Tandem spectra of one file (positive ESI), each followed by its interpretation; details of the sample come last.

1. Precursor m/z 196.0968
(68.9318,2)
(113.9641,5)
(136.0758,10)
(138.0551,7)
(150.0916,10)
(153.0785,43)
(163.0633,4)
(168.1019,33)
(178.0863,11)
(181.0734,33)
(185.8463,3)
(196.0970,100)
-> Ion C10H14NO3+, likely [M+H]+ of C10H13NO3; structure open. Estimated probability 0.94. Elutes at 1584 s.
Peak assignments: 196.0970 = precursor | 181.0734 = C9H11NO3+• | 178.0863 = C10H12NO2+ loss of H2O | 168.1019 = C9H14NO2+ loss of CO | 153.0785 = C8H11NO2+• | 150.0916 = C9H12NO+ loss of CH2O2 | 138.0551 = C7H8NO2+ loss of C3H6O | 136.0758 = C8H10NO+ loss of C2H4O2

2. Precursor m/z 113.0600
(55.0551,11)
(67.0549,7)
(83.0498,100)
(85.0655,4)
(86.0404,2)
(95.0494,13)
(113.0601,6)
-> Ion formula C6H9O2+; adduct and structure open. Estimated probability 0.97. Elutes at 1555 s.
Peak assignments: 113.0601 = precursor | 95.0494 = C6H7O+ loss of H2O | 85.0655 = C5H9O+ loss of CO | 83.0498 = C5H7O+ loss of CH2O | 67.0549 = C5H7+ loss of CH2O2 | 55.0551 = C4H7+ loss of C2H2O2

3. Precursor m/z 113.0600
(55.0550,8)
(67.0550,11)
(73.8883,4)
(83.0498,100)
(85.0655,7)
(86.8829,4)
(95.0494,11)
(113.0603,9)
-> Ion formula C6H9O2+; adduct and structure open. Estimated probability 0.97. Elutes at 1584 s.
Peak assignments: 113.0603 = precursor | 95.0494 = C6H7O+ loss of H2O | 85.0655 = C5H9O+ loss of CO | 83.0498 = C5H7O+ loss of CH2O | 67.0550 = C5H7+ loss of CH2O2 | 55.0550 = C4H7+ loss of C2H2O2

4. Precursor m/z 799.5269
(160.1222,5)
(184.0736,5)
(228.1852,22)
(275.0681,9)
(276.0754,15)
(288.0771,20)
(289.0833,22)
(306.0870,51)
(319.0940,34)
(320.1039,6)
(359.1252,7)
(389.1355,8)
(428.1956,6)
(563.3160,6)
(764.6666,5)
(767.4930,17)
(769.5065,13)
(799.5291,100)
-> No confident match or formula. Elutes at 1532 s.

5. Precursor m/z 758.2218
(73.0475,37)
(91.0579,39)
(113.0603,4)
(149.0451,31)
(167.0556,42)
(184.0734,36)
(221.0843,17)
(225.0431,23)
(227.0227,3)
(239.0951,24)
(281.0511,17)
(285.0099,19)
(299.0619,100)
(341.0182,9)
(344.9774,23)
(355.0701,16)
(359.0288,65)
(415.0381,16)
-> No annotation. Elutes at 1642 s.

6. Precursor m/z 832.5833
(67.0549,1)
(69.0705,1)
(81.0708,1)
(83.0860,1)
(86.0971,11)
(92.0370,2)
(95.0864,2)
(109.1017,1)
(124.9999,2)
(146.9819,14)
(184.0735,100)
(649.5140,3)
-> Ion C48H83NO8P+, likely [M+H]+ of C48H82NO8P; structure open. Likely class: Glycerophospholipids. Estimated probability 0.98. Elutes at 1655 s.
Peak assignments: 184.0735 = C5H15NO4P+ | 86.0971 = C5H12N+

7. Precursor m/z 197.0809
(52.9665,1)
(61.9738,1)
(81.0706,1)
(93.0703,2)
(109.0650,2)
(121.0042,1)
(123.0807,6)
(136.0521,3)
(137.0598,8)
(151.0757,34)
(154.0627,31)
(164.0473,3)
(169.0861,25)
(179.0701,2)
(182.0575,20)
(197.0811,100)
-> Ion formula C10H13O4+; adduct and structure open. Estimated probability 1.00. Elutes at 1505 s.
Peak assignments: 197.0811 = precursor | 182.0575 = C9H10O4+• | 179.0701 = C10H11O3+ loss of H2O | 169.0861 = C9H13O3+ loss of CO | 154.0627 = C8H10O3+• | 151.0757 = C9H11O2+ loss of CH2O2 | 137.0598 = C8H9O2+ loss of C2H4O2 | 123.0807 = C8H11O+ loss of C2H2O3 | 109.0650 = C7H9O+ loss of C3H4O3 | 93.0703 = C7H9+ | 81.0706 = C6H9+

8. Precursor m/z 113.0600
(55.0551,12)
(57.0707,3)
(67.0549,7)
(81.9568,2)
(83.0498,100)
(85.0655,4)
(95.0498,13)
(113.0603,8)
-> Ion formula C6H9O2+; adduct and structure open. Estimated probability 0.97. Elutes at 1632 s.
Peak assignments: 113.0603 = precursor | 95.0498 = C6H7O+ loss of H2O | 85.0655 = C5H9O+ loss of CO | 83.0498 = C5H7O+ loss of CH2O | 67.0549 = C5H7+ loss of CH2O2 | 55.0551 = C4H7+ loss of C2H2O2

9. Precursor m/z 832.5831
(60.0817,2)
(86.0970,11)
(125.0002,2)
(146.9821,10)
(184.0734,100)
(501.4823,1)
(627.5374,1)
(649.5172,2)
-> Ion C48H83NO8P+, likely [M+H]+ of C48H82NO8P; structure open. Likely class: Glycerophospholipids. Estimated probability 0.99. Elutes at 1500 s.
Peak assignments: 184.0734 = C5H15NO4P+ | 86.0970 = C5H12N+

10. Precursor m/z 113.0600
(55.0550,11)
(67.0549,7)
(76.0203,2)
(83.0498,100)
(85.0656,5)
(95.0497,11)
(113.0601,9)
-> Ion formula C6H9O2+; adduct and structure open. Estimated probability 0.97. Elutes at 1529 s.
Peak assignments: 113.0601 = precursor | 95.0497 = C6H7O+ loss of H2O | 85.0656 = C5H9O+ loss of CO | 83.0498 = C5H7O+ loss of CH2O | 67.0549 = C5H7+ loss of CH2O2 | 55.0550 = C4H7+ loss of C2H2O2

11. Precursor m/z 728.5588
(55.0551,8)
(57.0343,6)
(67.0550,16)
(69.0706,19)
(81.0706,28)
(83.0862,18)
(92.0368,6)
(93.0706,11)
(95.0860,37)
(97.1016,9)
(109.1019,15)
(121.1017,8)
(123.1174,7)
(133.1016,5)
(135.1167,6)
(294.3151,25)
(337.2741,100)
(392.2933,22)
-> Ion formula C41H79NO7P+; adduct and structure open. Likely class: Glycerophospholipids. Estimated probability 1.00. Elutes at 1487 s.
Peak assignments: 392.2933 = C20H43NO4P+ | 337.2741 = C21H37O3+ | 135.1167 = C10H15+ | 133.1016 = C10H13+ | 123.1174 = C9H15+ | 121.1017 = C9H13+ | 109.1019 = C8H13+ | 97.1016 = C7H13+ | 95.0860 = C7H11+ | 93.0706 = C7H9+ | 83.0862 = C6H11+ | 81.0706 = C6H9+ | 69.0706 = C5H9+ | 67.0550 = C5H7+ | 57.0343 = C3H5O+ | 55.0551 = C4H7+

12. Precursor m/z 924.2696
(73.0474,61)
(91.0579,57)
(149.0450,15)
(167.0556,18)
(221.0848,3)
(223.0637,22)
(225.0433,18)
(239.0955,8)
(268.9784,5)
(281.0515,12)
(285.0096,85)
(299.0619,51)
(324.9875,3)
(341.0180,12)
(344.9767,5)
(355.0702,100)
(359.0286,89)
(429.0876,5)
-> No annotation. Elutes at 1510 s.

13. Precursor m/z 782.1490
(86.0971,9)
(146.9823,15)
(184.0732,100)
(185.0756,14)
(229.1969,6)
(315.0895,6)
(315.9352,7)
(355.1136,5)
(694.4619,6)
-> No confident match or formula. Elutes at 1625 s.

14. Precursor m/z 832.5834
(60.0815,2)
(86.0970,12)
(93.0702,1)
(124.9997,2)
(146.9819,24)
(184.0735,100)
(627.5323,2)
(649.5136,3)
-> Ion C48H83NO8P+, likely [M+H]+ of C48H82NO8P; structure open. Likely class: Glycerophospholipids. Estimated probability 0.98. Elutes at 1601 s.
Peak assignments: 184.0735 = C5H15NO4P+ | 86.0970 = C5H12N+

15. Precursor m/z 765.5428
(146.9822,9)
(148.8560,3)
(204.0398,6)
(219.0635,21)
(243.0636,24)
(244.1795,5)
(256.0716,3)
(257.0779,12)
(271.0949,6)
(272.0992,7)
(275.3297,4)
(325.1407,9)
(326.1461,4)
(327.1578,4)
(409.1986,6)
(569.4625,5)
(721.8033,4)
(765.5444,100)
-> Unknown. Elutes at 1495 s.

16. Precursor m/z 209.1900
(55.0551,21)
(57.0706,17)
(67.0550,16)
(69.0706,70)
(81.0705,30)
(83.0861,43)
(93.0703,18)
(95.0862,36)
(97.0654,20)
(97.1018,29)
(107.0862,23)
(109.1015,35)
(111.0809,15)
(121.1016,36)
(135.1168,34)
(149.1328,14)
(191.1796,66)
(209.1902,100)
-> Ion formula C14H25O+; adduct and structure open. Likely class: Fatty Acyls. Estimated probability 1.00. Elutes at 1525 s.
Peak assignments: 209.1902 = precursor | 191.1796 = C14H23+ loss of H2O | 149.1328 = C11H17+ loss of C3H8O | 135.1168 = C10H15+ loss of C4H10O | 121.1016 = C9H13+ loss of C5H12O | 111.0809 = C7H11O+ loss of C7H14 | 109.1015 = C8H13+ | 107.0862 = C8H11+ | 97.1018 = C7H13+ | 97.0654 = C6H9O+ | 95.0862 = C7H11+ | 93.0703 = C7H9+ | 83.0861 = C6H11+ | 81.0705 = C6H9+ | 69.0706 = C5H9+ | 67.0550 = C5H7+ | 57.0706 = C4H9+ | 55.0551 = C4H7+

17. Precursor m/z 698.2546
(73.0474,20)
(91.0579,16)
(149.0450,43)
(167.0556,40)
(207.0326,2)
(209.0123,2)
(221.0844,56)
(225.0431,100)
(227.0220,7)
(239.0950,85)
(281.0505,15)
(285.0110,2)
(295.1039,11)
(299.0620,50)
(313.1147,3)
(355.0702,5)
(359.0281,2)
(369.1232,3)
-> Unassigned. Elutes at 1651 s.

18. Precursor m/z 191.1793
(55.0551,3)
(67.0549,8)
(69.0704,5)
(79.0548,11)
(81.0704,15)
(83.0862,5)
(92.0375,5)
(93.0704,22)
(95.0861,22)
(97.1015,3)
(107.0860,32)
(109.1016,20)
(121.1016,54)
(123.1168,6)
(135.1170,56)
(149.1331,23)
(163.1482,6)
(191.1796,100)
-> Ion formula C14H23+; adduct and structure open. Estimated probability 1.00. May be an in-source fragment of scan 16. Elutes at 1525 s.
Peak assignments: 191.1796 = precursor | 163.1482 = C12H19+ loss of C2H4 | 149.1331 = C11H17+ loss of C3H6 | 135.1170 = C10H15+ loss of C4H8 | 123.1168 = C9H15+ loss of C5H8 | 121.1016 = C9H13+ loss of C5H10 | 109.1016 = C8H13+ loss of C6H10 | 107.0860 = C8H11+ loss of C6H12 | 97.1015 = C7H13+ loss of C7H10 | 95.0861 = C7H11+ loss of C7H12 | 93.0704 = C7H9+ loss of C7H14 | 83.0862 = C6H11+ | 81.0704 = C6H9+ | 79.0548 = C6H7+ | 69.0704 = C5H9+ | 67.0549 = C5H7+ | 55.0551 = C4H7+

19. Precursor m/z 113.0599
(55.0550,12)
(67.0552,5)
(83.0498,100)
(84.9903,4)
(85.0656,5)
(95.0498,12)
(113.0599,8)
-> Ion formula C6H9O2+; adduct and structure open. Estimated probability 0.97. Elutes at 1606 s.
Peak assignments: 113.0599 = precursor | 95.0498 = C6H7O+ loss of H2O | 85.0656 = C5H9O+ loss of CO | 83.0498 = C5H7O+ loss of CH2O | 67.0552 = C5H7+ loss of CH2O2 | 55.0550 = C4H7+ loss of C2H2O2

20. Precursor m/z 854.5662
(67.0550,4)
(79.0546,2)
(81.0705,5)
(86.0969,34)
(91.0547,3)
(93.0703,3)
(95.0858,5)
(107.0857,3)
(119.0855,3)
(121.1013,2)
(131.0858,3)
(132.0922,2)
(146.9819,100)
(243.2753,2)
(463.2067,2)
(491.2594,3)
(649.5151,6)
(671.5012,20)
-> Ion C48H82NNaO8P+, likely [M+Na]+ of C48H82NO8P; structure open. Likely class: Glycerophospholipids. Estimated probability 0.90. Elutes at 1620 s.
Peak assignments: 671.5012 = C36H73NaO7P+ | 146.9819 = C2H5NaO4P+ | 95.0858 = C7H11+ | 86.0969 = C5H12N+ | 81.0705 = C6H9+

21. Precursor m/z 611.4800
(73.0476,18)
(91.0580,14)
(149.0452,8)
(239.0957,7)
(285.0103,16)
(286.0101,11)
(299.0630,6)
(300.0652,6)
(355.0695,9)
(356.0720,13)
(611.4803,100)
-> No confident match or formula. Elutes at 1524 s.

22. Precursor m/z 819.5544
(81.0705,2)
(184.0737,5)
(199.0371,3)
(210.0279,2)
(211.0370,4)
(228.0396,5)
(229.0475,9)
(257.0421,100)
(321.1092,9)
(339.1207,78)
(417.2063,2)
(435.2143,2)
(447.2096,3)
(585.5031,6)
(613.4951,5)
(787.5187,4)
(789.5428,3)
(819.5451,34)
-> Unknown. Elutes at 1489 s.

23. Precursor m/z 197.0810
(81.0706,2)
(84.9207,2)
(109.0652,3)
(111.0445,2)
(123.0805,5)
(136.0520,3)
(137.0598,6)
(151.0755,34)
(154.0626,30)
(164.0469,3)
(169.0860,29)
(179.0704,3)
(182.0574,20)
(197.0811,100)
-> Ion C10H13O4+, likely [M+H]+ of C10H12O4; structure open. Estimated probability 0.98. Elutes at 1494 s.
Possible structures for C10H12O4 [M+H]+ (probability): 2,6-dimethoxy-3,5-dimethylcyclohexa-2,5-diene-1,4-dione, COC1=C(C)C(=O)C(C)=C(OC)C1=O 7% | Aurantiogliocladin, COC1=C(OC)C(=O)C(C)=C(C)C1=O 5% | 4,5-dimethoxy-3,6-dimethylcyclohexa-3,5-diene-1,2-dione, COC1=C(C)C(=O)C(=O)C(C)=C1OC 4% | none of these 84%
Peak assignments: 197.0811 = precursor | 182.0574 = C9H10O4+• | 179.0704 = C10H11O3+ loss of H2O | 169.0860 = C9H13O3+ loss of CO | 164.0469 = C9H8O3+• | 154.0626 = C8H10O3+• | 151.0755 = C9H11O2+ loss of CH2O2 | 137.0598 = C8H9O2+ loss of C2H4O2 | 123.0805 = C8H11O+ loss of C2H2O3 | 111.0445 = C6H7O2+ loss of C4H6O2 | 109.0652 = C7H9O+ loss of C3H4O3 | 81.0706 = C6H9+

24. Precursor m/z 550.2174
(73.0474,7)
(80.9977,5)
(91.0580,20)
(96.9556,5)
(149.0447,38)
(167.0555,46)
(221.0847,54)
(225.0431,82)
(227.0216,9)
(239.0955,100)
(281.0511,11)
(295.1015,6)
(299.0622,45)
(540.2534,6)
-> Unknown. Elutes at 1509 s.

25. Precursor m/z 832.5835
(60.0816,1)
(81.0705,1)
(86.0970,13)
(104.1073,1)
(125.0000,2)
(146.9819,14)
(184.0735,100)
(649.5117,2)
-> Ion C48H83NO8P+, likely [M+H]+ of C48H82NO8P; structure open. Likely class: Glycerophospholipids. Estimated probability 0.98. Elutes at 1556 s.
Peak assignments: 184.0735 = C5H15NO4P+ | 86.0970 = C5H12N+

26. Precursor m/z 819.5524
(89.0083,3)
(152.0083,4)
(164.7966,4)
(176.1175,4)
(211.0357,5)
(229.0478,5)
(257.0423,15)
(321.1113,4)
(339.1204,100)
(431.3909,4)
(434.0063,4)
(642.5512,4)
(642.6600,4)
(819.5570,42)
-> No annotation. Elutes at 1499 s.

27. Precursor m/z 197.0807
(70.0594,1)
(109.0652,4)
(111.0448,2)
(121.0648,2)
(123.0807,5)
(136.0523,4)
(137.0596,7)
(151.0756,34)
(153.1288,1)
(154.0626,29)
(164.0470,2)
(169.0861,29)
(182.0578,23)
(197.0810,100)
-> Ion C10H13O4+, likely [M+H]+ of C10H12O4; structure open. Estimated probability 0.98. Elutes at 1652 s.
Possible structures for C10H12O4 [M+H]+ (probability): 2,6-dimethoxy-3,5-dimethylcyclohexa-2,5-diene-1,4-dione, COC1=C(C)C(=O)C(C)=C(OC)C1=O 7% | Aurantiogliocladin, COC1=C(OC)C(=O)C(C)=C(C)C1=O 5% | 4,5-dimethoxy-3,6-dimethylcyclohexa-3,5-diene-1,2-dione, COC1=C(C)C(=O)C(=O)C(C)=C1OC 4% | none of these 84%
Peak assignments: 197.0810 = precursor | 182.0578 = C9H10O4+• | 169.0861 = C9H13O3+ loss of CO | 154.0626 = C8H10O3+• | 151.0756 = C9H11O2+ loss of CH2O2 | 137.0596 = C8H9O2+ loss of C2H4O2 | 136.0523 = C8H8O2+• | 123.0807 = C8H11O+ loss of C2H2O3 | 121.0648 = C8H9O+ loss of C2H4O3 | 111.0448 = C6H7O2+ loss of C4H6O2 | 109.0652 = C7H9O+ loss of C3H4O3

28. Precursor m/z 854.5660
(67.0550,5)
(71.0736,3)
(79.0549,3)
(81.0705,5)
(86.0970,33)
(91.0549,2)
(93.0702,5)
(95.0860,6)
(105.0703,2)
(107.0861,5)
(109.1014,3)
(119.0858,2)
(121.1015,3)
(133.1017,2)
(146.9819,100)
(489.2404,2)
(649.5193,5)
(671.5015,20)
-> Ion C48H82NNaO8P+, likely [M+Na]+ of C48H82NO8P; structure open. Likely class: Glycerophospholipids. Estimated probability 0.90. Elutes at 1555 s.
Peak assignments: 671.5015 = C36H73NaO7P+ | 146.9819 = C2H5NaO4P+ | 107.0861 = C8H11+ | 95.0860 = C7H11+ | 93.0702 = C7H9+ | 86.0970 = C5H12N+ | 81.0705 = C6H9+ | 67.0550 = C5H7+

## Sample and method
Species: Caenorhabditis elegans
Acquired on: Q Exactive HF
Method: MS2 acquisition: top5
Genotype: glo-1 null mutant
Material: spent medium (exo-metabolome)
Study: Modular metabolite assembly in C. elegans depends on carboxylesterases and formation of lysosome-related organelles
